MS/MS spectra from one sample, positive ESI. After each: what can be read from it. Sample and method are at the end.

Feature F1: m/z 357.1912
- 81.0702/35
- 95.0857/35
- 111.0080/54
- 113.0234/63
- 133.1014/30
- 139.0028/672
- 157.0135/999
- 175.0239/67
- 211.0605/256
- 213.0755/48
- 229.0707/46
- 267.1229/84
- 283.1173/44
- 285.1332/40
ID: The ion is C18H29O7+. It comes off at 8.5 min.
Peaks:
m/z 111.0080 C5H3O3+
m/z 113.0234 C5H5O3+
m/z 157.0135 C6H5O5+
m/z 175.0239 C6H7O6+
m/z 211.0605 C10H11O5+
m/z 213.0755 C10H13O5+
m/z 229.0707 C10H13O6+
m/z 267.1229 C14H19O5+ (C4H10O2 lost)
m/z 283.1173 C14H19O6+ (C4H10O lost)

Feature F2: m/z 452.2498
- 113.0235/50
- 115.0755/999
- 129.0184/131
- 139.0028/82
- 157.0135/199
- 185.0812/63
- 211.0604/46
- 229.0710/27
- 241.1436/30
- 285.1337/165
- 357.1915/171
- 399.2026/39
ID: Likely formula C20H34O10 ([M+NH4]+, ion C20H38NO10+). It comes off at 8.5 min.
Peaks:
m/z 113.0235 C5H5O3+
m/z 115.0755 C6H11O2+
m/z 129.0184 C5H5O4+
m/z 157.0135 C6H5O5+
m/z 185.0812 C9H13O4+
m/z 211.0604 C10H11O5+
m/z 357.1915 C18H29O7+ (C2H9NO3 lost)

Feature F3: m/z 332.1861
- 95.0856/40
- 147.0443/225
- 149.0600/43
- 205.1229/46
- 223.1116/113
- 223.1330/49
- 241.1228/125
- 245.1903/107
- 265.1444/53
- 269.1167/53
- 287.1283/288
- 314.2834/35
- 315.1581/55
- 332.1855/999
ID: Likely formula C19H22O4 ([M+NH4]+, ion C19H26NO4+). It comes off at 8.4 min.
Peaks:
m/z 95.0856 C7H11+
m/z 147.0443 C9H7O2+
m/z 149.0600 C9H9O2+
m/z 205.1229 C13H17O2+
m/z 223.1116 C16H15O+
m/z 223.1330 C13H19O3+
m/z 241.1228 C16H17O2+ (C3H9NO2 lost)
m/z 245.1903 C17H25O+ (C2HNO3 lost)
m/z 265.1444 C15H21O4+ (C4H5N lost)
m/z 269.1167 C17H17O3+ (C2H9NO lost)
m/z 287.1283 C17H19O4+ (C2H7N lost)
m/z 332.1855 C19H26NO4+ precursor

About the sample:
Source given for the study: environmental samples
Instrument: Q Exactive
Study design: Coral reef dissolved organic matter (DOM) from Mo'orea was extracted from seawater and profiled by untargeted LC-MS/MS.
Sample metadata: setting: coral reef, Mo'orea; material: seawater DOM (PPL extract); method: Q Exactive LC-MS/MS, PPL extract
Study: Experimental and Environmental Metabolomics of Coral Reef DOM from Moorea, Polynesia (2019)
